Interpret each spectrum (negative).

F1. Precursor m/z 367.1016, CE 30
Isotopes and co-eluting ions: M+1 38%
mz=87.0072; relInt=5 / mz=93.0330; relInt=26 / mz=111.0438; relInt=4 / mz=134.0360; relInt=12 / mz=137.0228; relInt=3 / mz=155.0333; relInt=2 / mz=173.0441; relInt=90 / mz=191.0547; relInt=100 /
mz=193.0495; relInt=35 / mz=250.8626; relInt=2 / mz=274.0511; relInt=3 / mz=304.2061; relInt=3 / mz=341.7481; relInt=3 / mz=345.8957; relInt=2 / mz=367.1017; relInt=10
[M-H]-, C17H20O9, c1(C=CC(=O)OC2CC(O)(C(=O)O)CC(O)C2O)ccc(O)c(OC)c1, 3-O-Feruloylquinic acid [level 2]. Class: Organooxygen compounds. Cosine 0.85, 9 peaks. tR 6.3 min.
Peak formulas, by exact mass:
m/z 87.0072 C3H3O3-
m/z 93.0330 C6H5O-
m/z 111.0438 C6H7O2-
m/z 134.0360 C8H6O2-•
m/z 137.0228 C7H5O3-
m/z 155.0333 C7H7O4-
m/z 173.0441 C7H9O5-
m/z 191.0547 C7H11O6- quinate
m/z 193.0495 C10H9O4-
m/z 367.1017 precursor

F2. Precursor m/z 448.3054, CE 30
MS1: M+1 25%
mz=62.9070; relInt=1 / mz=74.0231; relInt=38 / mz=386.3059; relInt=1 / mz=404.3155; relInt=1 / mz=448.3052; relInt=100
Composition C26H42NO5-; not identified further. Likely class: Steroids and steroid derivatives. (p = 1.00). tR 6.6 min.
Peak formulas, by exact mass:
m/z 74.0231 C2H4NO2-
m/z 448.3052 precursor

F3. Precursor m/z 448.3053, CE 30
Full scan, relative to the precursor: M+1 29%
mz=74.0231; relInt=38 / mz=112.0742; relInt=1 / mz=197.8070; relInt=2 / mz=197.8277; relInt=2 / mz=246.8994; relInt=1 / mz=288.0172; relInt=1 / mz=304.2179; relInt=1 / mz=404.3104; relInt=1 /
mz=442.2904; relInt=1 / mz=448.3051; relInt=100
Composition C26H42NO5-; not identified further. Likely class: Steroids and steroid derivatives. (p = 1.00). tR 6.5 min.
Peak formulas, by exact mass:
m/z 74.0231 C2H4NO2-
m/z 448.3051 precursor

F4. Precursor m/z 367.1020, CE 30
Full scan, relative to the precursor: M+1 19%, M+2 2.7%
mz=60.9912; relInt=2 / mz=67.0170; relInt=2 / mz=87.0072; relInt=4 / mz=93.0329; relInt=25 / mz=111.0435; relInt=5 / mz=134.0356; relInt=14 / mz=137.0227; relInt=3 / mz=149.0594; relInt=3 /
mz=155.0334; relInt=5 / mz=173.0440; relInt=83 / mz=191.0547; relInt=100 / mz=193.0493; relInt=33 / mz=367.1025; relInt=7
[M-H]- of 3-O-Feruloylquinic acid (C17H20O9); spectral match. c1(C=CC(=O)OC2CC(O)(C(=O)O)CC(O)C2O)ccc(O)c(OC)c1. Belongs to Organic oxygen compounds > Organooxygen compounds. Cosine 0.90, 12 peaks. tR 6.4 min.
Peak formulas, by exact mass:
m/z 87.0072 C3H3O3-
m/z 93.0329 C6H5O-
m/z 111.0435 C6H7O2-
m/z 134.0356 C8H6O2-•
m/z 137.0227 C7H5O3-
m/z 149.0594 C9H9O2-
m/z 155.0334 C7H7O4-
m/z 173.0440 C7H9O5-
m/z 191.0547 C7H11O6- quinate
m/z 193.0493 C10H9O4-
m/z 367.1025 precursor

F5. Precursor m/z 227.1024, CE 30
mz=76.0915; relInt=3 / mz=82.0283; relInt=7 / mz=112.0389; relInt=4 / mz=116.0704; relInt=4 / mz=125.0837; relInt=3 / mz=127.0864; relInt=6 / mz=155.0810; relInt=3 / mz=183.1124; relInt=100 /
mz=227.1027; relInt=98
Composition C10H15N2O4-; not identified further. Likely class: Carboxylic acids and derivatives. (p = 1.00). tR 6.2 min.
Peak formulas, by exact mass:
m/z 82.0283 C4H4NO-
m/z 116.0704 C5H10NO2-
m/z 127.0864 C6H11N2O-
m/z 183.1124 C9H15N2O2-
m/z 227.1027 precursor

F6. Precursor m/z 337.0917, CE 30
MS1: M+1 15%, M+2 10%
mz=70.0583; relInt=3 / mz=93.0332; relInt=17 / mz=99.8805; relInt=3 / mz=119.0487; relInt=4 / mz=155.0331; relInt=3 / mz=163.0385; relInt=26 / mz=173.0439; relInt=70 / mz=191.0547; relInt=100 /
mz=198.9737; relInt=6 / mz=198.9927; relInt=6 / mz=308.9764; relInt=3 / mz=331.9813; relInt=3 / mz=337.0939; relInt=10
Composition C16H17O8-; not identified further. Likely class: Organooxygen compounds. (p = 1.00). tR 6.5 min.
Peak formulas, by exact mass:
m/z 93.0332 C6H5O-
m/z 119.0487 C8H7O-
m/z 163.0385 C9H7O3-
m/z 173.0439 C7H9O5-
m/z 191.0547 C7H11O6-

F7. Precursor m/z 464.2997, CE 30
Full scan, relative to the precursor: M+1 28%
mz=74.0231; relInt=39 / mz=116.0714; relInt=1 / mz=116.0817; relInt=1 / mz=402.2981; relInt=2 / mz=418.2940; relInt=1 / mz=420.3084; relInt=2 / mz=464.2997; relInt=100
Composition C26H42NO6-; not identified further. Likely class: Steroids and steroid derivatives. (p = 0.91). tR 6.4 min.
Peak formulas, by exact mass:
m/z 74.0231 C2H4NO2-
m/z 402.2981 C25H40NO3-
m/z 420.3084 C25H42NO4-
m/z 464.2997 precursor

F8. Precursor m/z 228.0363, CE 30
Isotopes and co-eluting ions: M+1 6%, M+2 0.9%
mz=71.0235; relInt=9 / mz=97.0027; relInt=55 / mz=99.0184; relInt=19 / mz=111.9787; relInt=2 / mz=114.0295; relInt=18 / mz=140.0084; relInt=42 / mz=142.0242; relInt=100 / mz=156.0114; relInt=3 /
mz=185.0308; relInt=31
Best ion formula, uncertain: C6H6N5O5-. (p = 0.71). tR 6.6 min.
Peak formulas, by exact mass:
m/z 97.0027 C3HN2O2-
m/z 99.0184 C3H3N2O2-
m/z 114.0295 C3H4N3O2-
m/z 140.0084 C4H2N3O3-
m/z 142.0242 C4H4N3O3-
m/z 185.0308 C5H5N4O4-

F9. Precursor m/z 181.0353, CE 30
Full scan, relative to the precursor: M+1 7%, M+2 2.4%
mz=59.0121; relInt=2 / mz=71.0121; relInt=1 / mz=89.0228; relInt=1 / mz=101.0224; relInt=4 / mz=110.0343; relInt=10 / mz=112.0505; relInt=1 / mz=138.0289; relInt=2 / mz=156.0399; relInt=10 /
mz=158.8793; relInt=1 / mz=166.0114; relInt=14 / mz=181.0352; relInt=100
Ion C6H5N4O3-, likely [M-H]- of C6H6N4O3; structure open. Likely class: Imidazopyrimidines. (p = 1.00). tR 6.5 min.
Ranked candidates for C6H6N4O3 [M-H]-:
7-Methyluric acid, Cn1c(=O)[nH]c2[nH]c(=O)[nH]c(=O)c21 (0.30)
9-Methyluric acid, Cn1c(=O)[nH]c2c(=O)[nH]c(=O)[nH]c21 (0.16)
3-hydroxy-9-methylpurine-2,6-dione, Cn1cnc2c(=O)[nH]c(=O)n(O)c21 (0.07)
5-methyl-3,7-dihydropurine-2,6,8-trione, CC12NC(=O)N=C1NC(=O)NC2=O (0.04)
3-hydroxy-7-methylpurine-2,6-dione, Cn1cnc2c1c(=O)[nH]c(=O)n2O (0.04)
none of these (0.39)
Peak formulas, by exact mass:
m/z 110.0343 C4H4N3O-
m/z 138.0289 C5H4N3O2-
m/z 181.0352 precursor

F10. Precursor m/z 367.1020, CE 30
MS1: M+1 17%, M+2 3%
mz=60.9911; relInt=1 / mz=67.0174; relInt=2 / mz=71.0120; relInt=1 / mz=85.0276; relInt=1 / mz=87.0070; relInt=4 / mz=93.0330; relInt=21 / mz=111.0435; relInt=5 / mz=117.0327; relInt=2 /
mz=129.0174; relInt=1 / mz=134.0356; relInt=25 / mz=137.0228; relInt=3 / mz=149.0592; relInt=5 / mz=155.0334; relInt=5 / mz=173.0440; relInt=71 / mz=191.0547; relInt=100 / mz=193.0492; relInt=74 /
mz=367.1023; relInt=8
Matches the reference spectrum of 3-O-Feruloylquinic acid. Formula C17H20O9, ion [M-H]-, structure COc1cc(C=CC(=O)OC2CC(O)(C(=O)O)CC(O)C2O)ccc1O. Belongs to Organic oxygen compounds > Organooxygen compounds. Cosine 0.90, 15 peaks. tR 6.1 min.
Peak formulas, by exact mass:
m/z 67.0174 C4H3O-
m/z 87.0070 C3H3O3-
m/z 93.0330 C6H5O-
m/z 111.0435 C6H7O2-
m/z 117.0327 C8H5O-
m/z 129.0174 C5H5O4-
m/z 134.0356 C8H6O2-•
m/z 137.0228 C7H5O3-
m/z 149.0592 C9H9O2-
m/z 155.0334 C7H7O4-
m/z 173.0440 C7H9O5-
m/z 191.0547 C7H11O6- quinate
m/z 193.0492 C10H9O4-
m/z 367.1023 precursor

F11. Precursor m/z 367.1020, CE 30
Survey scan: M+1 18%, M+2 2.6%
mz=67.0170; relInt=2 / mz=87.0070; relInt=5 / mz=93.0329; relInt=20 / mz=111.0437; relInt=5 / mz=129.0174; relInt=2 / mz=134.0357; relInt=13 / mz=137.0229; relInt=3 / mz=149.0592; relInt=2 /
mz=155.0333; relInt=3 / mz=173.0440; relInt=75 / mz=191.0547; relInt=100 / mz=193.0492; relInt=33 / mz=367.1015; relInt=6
[M-H]-, C17H20O9, COc1cc(C=CC(=O)OC2CC(O)(C(=O)O)CC(O)C2O)ccc1O, 3-O-Feruloylquinic acid [level 2]. Class: Organooxygen compounds. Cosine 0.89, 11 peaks. tR 6.6 min.
Peak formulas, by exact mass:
m/z 87.0070 C3H3O3-
m/z 93.0329 C6H5O-
m/z 111.0437 C6H7O2-
m/z 129.0174 C5H5O4-
m/z 134.0357 C8H6O2-•
m/z 137.0229 C7H5O3-
m/z 149.0592 C9H9O2-
m/z 155.0333 C7H7O4-
m/z 173.0440 C7H9O5-
m/z 191.0547 C7H11O6- quinate
m/z 193.0492 C10H9O4-
m/z 367.1015 precursor

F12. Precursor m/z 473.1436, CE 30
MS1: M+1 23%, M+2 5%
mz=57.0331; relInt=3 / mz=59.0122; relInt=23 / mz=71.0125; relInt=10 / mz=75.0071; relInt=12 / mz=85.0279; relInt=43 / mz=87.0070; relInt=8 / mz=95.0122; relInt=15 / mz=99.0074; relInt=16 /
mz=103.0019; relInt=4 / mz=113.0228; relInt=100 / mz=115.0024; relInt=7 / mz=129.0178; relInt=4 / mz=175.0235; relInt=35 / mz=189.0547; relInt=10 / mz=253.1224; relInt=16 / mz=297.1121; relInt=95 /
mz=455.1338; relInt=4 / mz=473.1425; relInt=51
Composition C24H25O10-; not identified further. (p = 0.99). tR 6.1 min.
Peak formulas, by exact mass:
m/z 71.0125 C3H3O2-
m/z 75.0071 C2H3O3-
m/z 85.0279 C4H5O2-
m/z 87.0070 C3H3O3-
m/z 95.0122 C5H3O2-
m/z 99.0074 C4H3O3-
m/z 103.0019 C3H3O4-
m/z 113.0228 C5H5O3-
m/z 115.0024 C4H3O4-
m/z 129.0178 C5H5O4-
m/z 175.0235 C6H7O6-
m/z 189.0547 C11H9O3-
m/z 253.1224 C17H17O2-
m/z 297.1121 C18H17O4-
m/z 473.1425 precursor

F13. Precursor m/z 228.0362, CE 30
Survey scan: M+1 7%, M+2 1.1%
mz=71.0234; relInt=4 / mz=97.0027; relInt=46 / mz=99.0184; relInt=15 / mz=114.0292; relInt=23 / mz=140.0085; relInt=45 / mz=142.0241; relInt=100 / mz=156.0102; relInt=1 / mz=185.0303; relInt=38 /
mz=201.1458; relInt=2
Best ion formula, uncertain: C6H6N5O5-. (p = 0.71). tR 6.1 min.
Peak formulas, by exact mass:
m/z 97.0027 C3HN2O2-
m/z 99.0184 C3H3N2O2-
m/z 114.0292 C3H4N3O2-
m/z 140.0085 C4H2N3O3-
m/z 142.0241 C4H4N3O3-
m/z 185.0303 C5H5N4O4-

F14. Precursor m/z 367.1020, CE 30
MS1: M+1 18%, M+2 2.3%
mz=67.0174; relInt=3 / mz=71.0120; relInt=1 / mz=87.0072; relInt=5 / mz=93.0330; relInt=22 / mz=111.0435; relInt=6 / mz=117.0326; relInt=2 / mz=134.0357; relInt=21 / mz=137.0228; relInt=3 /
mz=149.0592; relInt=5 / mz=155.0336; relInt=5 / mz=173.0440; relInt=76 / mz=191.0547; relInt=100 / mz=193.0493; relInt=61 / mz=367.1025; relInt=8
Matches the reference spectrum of 3-O-Feruloylquinic acid. Formula C17H20O9, ion [M-H]-, structure c1(C=CC(=O)OC2CC(O)(C(=O)O)CC(O)C2O)ccc(O)c(OC)c1. Belongs to Organic oxygen compounds > Organooxygen compounds. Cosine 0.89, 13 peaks. tR 6.2 min.
Peak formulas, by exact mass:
m/z 67.0174 C4H3O-
m/z 87.0072 C3H3O3-
m/z 93.0330 C6H5O-
m/z 111.0435 C6H7O2-
m/z 117.0326 C8H5O-
m/z 134.0357 C8H6O2-•
m/z 137.0228 C7H5O3-
m/z 149.0592 C9H9O2-
m/z 155.0336 C7H7O4-
m/z 173.0440 C7H9O5-
m/z 191.0547 C7H11O6- quinate
m/z 193.0493 C10H9O4-
m/z 367.1025 precursor

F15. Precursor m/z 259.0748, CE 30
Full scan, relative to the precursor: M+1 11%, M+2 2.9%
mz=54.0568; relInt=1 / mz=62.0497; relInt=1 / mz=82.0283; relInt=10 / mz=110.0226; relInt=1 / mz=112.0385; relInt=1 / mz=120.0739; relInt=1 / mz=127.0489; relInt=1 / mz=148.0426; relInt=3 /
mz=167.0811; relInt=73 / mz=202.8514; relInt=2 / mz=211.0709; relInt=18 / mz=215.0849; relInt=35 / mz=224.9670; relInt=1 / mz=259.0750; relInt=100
Composition C10H15N2O4S-; not identified further. Likely class: Carboxylic acids and derivatives. (p = 1.00). tR 6.5 min.
Peak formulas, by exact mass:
m/z 82.0283 C4H4NO-
m/z 167.0811 C8H11N2O2-
m/z 211.0709 C9H11N2O4-
m/z 215.0849 C9H15N2O2S-
m/z 259.0750 precursor

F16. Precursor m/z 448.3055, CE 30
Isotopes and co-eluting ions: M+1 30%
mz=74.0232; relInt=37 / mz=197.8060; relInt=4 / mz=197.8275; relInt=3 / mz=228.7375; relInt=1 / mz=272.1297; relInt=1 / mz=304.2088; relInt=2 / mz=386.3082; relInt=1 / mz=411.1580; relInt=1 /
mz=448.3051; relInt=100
Composition C26H42NO5-; not identified further. Likely class: Steroids and steroid derivatives. (p = 1.00). tR 6.7 min.
Peak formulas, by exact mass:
m/z 74.0232 C2H4NO2-
m/z 304.2088 C15H30NO5-
m/z 448.3051 precursor

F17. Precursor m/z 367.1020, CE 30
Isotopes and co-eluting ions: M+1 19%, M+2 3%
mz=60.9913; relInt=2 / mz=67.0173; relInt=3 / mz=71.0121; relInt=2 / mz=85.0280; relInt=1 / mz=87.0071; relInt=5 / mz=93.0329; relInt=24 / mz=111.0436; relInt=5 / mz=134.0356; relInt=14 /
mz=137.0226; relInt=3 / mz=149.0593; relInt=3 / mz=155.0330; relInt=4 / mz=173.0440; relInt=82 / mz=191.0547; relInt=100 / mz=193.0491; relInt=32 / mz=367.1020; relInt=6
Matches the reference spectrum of 3-O-Feruloylquinic acid. Formula C17H20O9, ion [M-H]-, structure COc1cc(C=CC(=O)OC2CC(O)(C(=O)O)CC(O)C2O)ccc1O. (Organooxygen compounds). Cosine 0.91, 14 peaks. tR 6.5 min.
Peak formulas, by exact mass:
m/z 67.0173 C4H3O-
m/z 85.0280 C4H5O2-
m/z 87.0071 C3H3O3-
m/z 93.0329 C6H5O-
m/z 111.0436 C6H7O2-
m/z 134.0356 C8H6O2-•
m/z 137.0226 C7H5O3-
m/z 149.0593 C9H9O2-
m/z 155.0330 C7H7O4-
m/z 173.0440 C7H9O5-
m/z 191.0547 C7H11O6- quinate
m/z 193.0491 C10H9O4-
m/z 367.1020 precursor

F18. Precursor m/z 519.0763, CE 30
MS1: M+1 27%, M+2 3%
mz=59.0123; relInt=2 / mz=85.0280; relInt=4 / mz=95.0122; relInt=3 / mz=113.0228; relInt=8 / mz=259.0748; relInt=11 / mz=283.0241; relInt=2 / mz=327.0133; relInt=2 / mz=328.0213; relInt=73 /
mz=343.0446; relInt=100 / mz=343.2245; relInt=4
Ion C23H19O14-, likely [M-H]- of C23H20O14; structure open. Likely class: Flavonoids. (p = 0.97). tR 6.5 min.
Peak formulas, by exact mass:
m/z 113.0228 C5H5O3-
m/z 259.0748 C18H11O2-
m/z 343.0446 C17H11O8-

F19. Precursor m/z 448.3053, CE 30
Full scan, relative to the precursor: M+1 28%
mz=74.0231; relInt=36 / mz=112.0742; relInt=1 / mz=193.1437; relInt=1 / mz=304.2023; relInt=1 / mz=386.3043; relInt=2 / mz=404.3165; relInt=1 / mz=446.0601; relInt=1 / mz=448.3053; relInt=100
Composition C26H42NO5-; not identified further. Likely class: Steroids and steroid derivatives. (p = 1.00). tR 6.5 min.
Peak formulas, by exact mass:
m/z 74.0231 C2H4NO2-
m/z 386.3043 C25H40NO2-
m/z 448.3053 precursor

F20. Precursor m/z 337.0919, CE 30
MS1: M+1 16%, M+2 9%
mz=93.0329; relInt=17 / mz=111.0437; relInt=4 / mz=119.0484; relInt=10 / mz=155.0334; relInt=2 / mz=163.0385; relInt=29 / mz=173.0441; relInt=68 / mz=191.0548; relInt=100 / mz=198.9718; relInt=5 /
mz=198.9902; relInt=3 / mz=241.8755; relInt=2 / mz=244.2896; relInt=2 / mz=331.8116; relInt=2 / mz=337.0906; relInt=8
Level 3: C16H18O8 | [M-H]- | 1,3,4-trihydroxy-5-[(E)-3-(4-hydroxyphenyl)prop-2-enoyl]oxycyclohexane-1-carboxylic acid or isomer | O=C(C=Cc1ccc(O)cc1)OC1CC(O)(C(=O)O)CC(O)C1O. Class: Organic oxygen compounds > Organooxygen compounds. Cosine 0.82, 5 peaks. tR 6.6 min.
Peak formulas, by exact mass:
m/z 93.0329 C6H5O-
m/z 111.0437 C6H7O2-
m/z 163.0385 C9H7O3-
m/z 173.0441 C7H9O5-
m/z 191.0548 C7H11O6-
m/z 337.0906 precursor

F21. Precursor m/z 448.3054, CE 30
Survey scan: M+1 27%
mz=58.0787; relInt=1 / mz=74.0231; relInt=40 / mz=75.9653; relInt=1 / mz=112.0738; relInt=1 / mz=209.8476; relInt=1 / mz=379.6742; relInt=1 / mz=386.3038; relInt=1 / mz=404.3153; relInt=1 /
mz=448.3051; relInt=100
Composition C26H42NO5-; not identified further. Likely class: Steroids and steroid derivatives. (p = 1.00). tR 6.6 min.
Peak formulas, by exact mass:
m/z 74.0231 C2H4NO2-
m/z 448.3051 precursor

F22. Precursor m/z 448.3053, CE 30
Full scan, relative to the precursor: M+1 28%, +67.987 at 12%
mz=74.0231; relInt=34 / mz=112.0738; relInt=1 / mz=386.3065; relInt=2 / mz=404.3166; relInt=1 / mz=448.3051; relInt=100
Composition C26H42NO5-; not identified further. Likely class: Steroids and steroid derivatives. (p = 1.00). tR 6.2 min.
Peak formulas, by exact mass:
m/z 74.0231 C2H4NO2-
m/z 448.3051 precursor

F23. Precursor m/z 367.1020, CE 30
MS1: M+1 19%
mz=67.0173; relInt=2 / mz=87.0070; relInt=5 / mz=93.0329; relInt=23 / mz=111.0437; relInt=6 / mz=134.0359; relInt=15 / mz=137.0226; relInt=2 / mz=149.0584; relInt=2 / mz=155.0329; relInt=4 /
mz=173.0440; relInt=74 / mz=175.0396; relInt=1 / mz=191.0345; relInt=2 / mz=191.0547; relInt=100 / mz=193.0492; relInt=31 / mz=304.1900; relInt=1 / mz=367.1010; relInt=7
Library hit: 3-O-Feruloylquinic acid; C17H20O9; [M-H]-; COc1cc(C=CC(=O)OC2CC(O)(C(=O)O)CC(O)C2O)ccc1O. Class: Organic oxygen compounds / Organooxygen compounds. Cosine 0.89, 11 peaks. tR 6.4 min.
Peak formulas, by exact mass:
m/z 87.0070 C3H3O3-
m/z 93.0329 C6H5O-
m/z 111.0437 C6H7O2-
m/z 134.0359 C8H6O2-•
m/z 137.0226 C7H5O3-
m/z 149.0584 C9H9O2-
m/z 155.0329 C7H7O4-
m/z 173.0440 C7H9O5-
m/z 191.0547 C7H11O6- quinate
m/z 193.0492 C10H9O4-
m/z 367.1010 precursor

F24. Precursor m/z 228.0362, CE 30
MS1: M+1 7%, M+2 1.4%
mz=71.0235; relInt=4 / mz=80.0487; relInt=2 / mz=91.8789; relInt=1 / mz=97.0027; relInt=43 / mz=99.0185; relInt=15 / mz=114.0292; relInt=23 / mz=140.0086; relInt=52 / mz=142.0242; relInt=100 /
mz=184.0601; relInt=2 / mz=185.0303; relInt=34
Best ion formula, uncertain: C6H6N5O5-. (p = 0.71). tR 6.2 min.
Peak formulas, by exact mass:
m/z 71.0235 C2H3N2O-
m/z 97.0027 C3HN2O2-
m/z 99.0185 C3H3N2O2-
m/z 114.0292 C3H4N3O2-
m/z 140.0086 C4H2N3O3-
m/z 142.0242 C4H4N3O3-
m/z 185.0303 C5H5N4O4-

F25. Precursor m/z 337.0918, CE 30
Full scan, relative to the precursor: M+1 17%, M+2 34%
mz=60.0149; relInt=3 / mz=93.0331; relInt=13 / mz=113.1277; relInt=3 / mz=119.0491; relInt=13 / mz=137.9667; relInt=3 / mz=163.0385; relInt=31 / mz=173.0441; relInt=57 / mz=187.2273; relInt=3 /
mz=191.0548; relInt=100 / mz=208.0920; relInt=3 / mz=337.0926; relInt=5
Composition C16H17O8-; not identified further. Likely class: Organooxygen compounds. (p = 1.00). tR 6.5 min.
Peak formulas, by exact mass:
m/z 93.0331 C6H5O-
m/z 119.0491 C8H7O-
m/z 163.0385 C9H7O3-
m/z 173.0441 C7H9O5-
m/z 191.0548 C7H11O6-
m/z 337.0926 precursor

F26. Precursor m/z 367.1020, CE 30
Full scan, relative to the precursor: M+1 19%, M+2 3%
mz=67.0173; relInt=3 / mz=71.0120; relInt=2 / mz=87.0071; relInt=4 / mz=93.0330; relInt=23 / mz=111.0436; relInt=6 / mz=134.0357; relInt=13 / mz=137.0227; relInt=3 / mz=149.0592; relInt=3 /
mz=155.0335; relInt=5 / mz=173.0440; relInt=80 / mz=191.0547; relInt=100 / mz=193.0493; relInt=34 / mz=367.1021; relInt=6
Neutral formula C17H20O9 ([M-H]-); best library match 3-O-Feruloylquinic acid, SMILES COc1cc(C=CC(=O)OC2CC(O)(C(=O)O)CC(O)C2O)ccc1O. Class: Organic oxygen compounds / Organooxygen compounds. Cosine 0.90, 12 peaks. tR 6.5 min.
Peak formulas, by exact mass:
m/z 87.0071 C3H3O3-
m/z 93.0330 C6H5O-
m/z 111.0436 C6H7O2-
m/z 134.0357 C8H6O2-•
m/z 137.0227 C7H5O3-
m/z 149.0592 C9H9O2-
m/z 155.0335 C7H7O4-
m/z 173.0440 C7H9O5-
m/z 191.0547 C7H11O6- quinate
m/z 193.0493 C10H9O4-
m/z 367.1021 precursor

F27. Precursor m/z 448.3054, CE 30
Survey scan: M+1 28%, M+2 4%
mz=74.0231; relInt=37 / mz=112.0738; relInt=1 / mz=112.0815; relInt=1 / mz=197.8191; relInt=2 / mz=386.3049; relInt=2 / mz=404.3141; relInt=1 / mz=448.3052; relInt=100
Composition C26H42NO5-; not identified further. Likely class: Steroids and steroid derivatives. (p = 1.00). tR 6.4 min.
Peak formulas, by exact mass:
m/z 74.0231 C2H4NO2-
m/z 386.3049 C25H40NO2-
m/z 448.3052 precursor

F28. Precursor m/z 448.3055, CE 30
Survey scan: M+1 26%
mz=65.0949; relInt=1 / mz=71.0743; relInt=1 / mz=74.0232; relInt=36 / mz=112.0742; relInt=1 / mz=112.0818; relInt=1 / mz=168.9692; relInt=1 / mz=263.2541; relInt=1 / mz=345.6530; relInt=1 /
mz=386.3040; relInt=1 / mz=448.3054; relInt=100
Composition C26H42NO5-; not identified further. Likely class: Steroids and steroid derivatives. (p = 1.00). tR 6.2 min.
Peak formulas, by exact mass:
m/z 74.0232 C2H4NO2-
m/z 448.3054 precursor

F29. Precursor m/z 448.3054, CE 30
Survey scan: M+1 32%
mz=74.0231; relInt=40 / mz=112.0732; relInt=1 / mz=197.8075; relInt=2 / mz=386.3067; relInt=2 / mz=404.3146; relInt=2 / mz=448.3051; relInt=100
Composition C26H42NO5-; not identified further. Likely class: Steroids and steroid derivatives. (p = 1.00). tR 6.4 min.
Peak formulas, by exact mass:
m/z 74.0231 C2H4NO2-
m/z 404.3146 C25H42NO3-
m/z 448.3051 precursor

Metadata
Species: Homo sapiens
Instrument: Thermo Q Exactive Plus Orbitrap
Study design: Jejunal lumen fluid was sampled from one human subject at about 30 minute intervals over 8 hours. Metabolite profiles across time give insight into gastrointestinal function, with diet and acetaminophen intake recorded.
Sample: time: time point 10; material: jejunum lumen supernatant; method: HILIC, negative mode; factor: Time point 10
Project: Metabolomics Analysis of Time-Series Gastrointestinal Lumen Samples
